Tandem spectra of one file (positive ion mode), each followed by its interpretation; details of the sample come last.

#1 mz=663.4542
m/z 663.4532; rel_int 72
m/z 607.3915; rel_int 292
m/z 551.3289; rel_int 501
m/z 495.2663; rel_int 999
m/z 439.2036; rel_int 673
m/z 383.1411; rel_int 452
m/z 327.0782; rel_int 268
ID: Unassigned. RT 11.7 min.

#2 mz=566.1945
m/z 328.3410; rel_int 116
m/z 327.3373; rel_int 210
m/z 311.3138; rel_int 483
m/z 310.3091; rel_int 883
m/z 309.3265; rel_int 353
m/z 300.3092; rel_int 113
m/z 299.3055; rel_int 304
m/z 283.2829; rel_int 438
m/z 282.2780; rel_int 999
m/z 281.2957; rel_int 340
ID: Unknown. RT 12.4 min.

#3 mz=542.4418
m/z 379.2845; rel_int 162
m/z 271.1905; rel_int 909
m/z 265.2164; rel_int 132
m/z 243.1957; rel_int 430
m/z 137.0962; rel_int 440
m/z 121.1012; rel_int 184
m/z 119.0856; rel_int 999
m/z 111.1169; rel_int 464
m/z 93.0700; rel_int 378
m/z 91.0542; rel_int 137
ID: C31H60NO6+; most likely C31H56O6 as [M+NH4]+. No structure assigned. RT 13.0 min.
Peak formulas, by exact mass: m/z 91.0542 C7H7+ | m/z 93.0700 C7H9+ | m/z 111.1169 C8H15+ | m/z 119.0856 C9H11+ | m/z 121.1012 C9H13+ | m/z 137.0962 C9H13O+ | m/z 243.1957 C14H27O3+ | m/z 265.2164 C17H29O2+ | m/z 271.1905 C15H27O4+

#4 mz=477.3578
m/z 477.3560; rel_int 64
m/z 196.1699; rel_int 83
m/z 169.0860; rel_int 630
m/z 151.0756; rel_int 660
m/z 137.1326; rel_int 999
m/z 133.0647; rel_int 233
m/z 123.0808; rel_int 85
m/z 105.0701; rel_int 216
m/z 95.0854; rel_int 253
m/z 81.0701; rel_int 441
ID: Composition C29H49O5+; not identified further. RT 12.5 min.
Peak formulas, by exact mass: m/z 81.0701 C6H9+ | m/z 95.0854 C7H11+ | m/z 105.0701 C8H9+ | m/z 123.0808 C8H11O+ | m/z 133.0647 C9H9O+ | m/z 137.1326 C10H17+ | m/z 151.0756 C9H11O2+ | m/z 169.0860 C9H13O3+ | m/z 477.3560 precursor

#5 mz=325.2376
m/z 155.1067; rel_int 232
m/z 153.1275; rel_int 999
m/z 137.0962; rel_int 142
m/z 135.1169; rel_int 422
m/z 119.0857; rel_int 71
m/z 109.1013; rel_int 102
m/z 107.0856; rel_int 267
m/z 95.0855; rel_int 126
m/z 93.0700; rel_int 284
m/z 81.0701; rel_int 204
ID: Composition C19H33O4+; not identified further. RT 12.2 min.
Peak formulas, by exact mass: m/z 81.0701 C6H9+ | m/z 93.0700 C7H9+ | m/z 95.0855 C7H11+ | m/z 107.0856 C8H11+ | m/z 109.1013 C8H13+ | m/z 119.0857 C9H11+ | m/z 135.1169 C10H15+ | m/z 137.0962 C9H13O+ | m/z 153.1275 C10H17O+ | m/z 155.1067 C9H15O2+

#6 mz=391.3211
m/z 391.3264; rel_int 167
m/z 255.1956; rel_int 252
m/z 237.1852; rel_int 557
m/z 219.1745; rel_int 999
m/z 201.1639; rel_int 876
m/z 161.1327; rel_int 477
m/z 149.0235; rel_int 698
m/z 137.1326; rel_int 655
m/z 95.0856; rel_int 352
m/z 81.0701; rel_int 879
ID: Composition C25H43O3+; not identified further. RT 11.8 min.
Peak formulas, by exact mass: m/z 81.0701 C6H9+ | m/z 95.0856 C7H11+ | m/z 137.1326 C10H17+ | m/z 161.1327 C12H17+ | m/z 201.1639 C15H21+ | m/z 219.1745 C15H23O+ | m/z 237.1852 C15H25O2+ | m/z 255.1956 C15H27O3+

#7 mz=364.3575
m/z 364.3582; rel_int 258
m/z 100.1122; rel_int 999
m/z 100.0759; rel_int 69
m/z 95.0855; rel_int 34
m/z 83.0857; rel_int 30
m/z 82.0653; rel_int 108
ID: C24H46NO+; most likely C24H45NO as [M+H]+. No structure assigned. RT 12.5 min.
Peak formulas, by exact mass: m/z 82.0653 C5H8N+ | m/z 100.0759 C5H10NO+ | m/z 100.1122 C6H14N+ | m/z 364.3582 precursor

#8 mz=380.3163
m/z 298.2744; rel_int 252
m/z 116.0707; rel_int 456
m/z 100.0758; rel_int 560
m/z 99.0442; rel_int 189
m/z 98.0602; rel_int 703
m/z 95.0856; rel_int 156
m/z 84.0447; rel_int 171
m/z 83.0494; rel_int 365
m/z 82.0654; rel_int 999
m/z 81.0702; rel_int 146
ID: C23H42NO3+; most likely C23H41NO3 as [M+H]+. No structure assigned. RT 11.6 min.
Peak formulas, by exact mass: m/z 81.0702 C6H9+ | m/z 82.0654 C5H8N+ | m/z 83.0494 C5H7O+ | m/z 84.0447 C4H6NO+ | m/z 95.0856 C7H11+ | m/z 98.0602 C5H8NO+ | m/z 99.0442 C5H7O2+ | m/z 100.0758 C5H10NO+ | m/z 116.0707 C5H10NO2+ | m/z 298.2744 C18H36NO2+ loss of C5H6O

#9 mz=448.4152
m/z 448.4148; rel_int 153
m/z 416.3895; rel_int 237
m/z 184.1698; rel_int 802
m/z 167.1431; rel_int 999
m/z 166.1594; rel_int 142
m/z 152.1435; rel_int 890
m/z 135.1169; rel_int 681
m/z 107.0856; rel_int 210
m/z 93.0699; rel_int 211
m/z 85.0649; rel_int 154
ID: Composition C29H54NO2+; not identified further. RT 12.9 min.
Peak formulas, by exact mass: m/z 85.0649 C5H9O+ | m/z 93.0699 C7H9+ | m/z 107.0856 C8H11+ | m/z 135.1169 C10H15+ | m/z 152.1435 C10H18N+ | m/z 166.1594 C11H20N+ | m/z 167.1431 C11H19O+ | m/z 184.1698 C11H22NO+ | m/z 416.3895 C28H50NO+ loss of CH4O | m/z 448.4148 precursor

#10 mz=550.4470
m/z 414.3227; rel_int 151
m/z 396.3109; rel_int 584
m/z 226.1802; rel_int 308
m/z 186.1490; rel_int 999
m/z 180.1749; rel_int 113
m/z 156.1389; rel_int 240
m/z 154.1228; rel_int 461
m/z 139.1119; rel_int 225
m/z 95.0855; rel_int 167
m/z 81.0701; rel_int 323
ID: Composition C33H60NO5+; not identified further. RT 12.2 min.
Peak formulas, by exact mass: m/z 81.0701 C6H9+ | m/z 95.0855 C7H11+ | m/z 139.1119 C9H15O+ | m/z 154.1228 C9H16NO+ | m/z 156.1389 C9H18NO+ | m/z 180.1749 C12H22N+ | m/z 186.1490 C10H20NO2+ | m/z 226.1802 C13H24NO2+ | m/z 396.3109 C23H42NO4+ | m/z 414.3227 C23H44NO5+

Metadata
Source given for the study: environmental samples
Acquired on: Q Exactive
Study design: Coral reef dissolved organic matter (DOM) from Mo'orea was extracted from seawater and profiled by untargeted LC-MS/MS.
Material: seawater DOM (PPL extract)
Method: Q Exactive LC-MS/MS, PPL extract
Setting: coral reef, Mo'orea
Title: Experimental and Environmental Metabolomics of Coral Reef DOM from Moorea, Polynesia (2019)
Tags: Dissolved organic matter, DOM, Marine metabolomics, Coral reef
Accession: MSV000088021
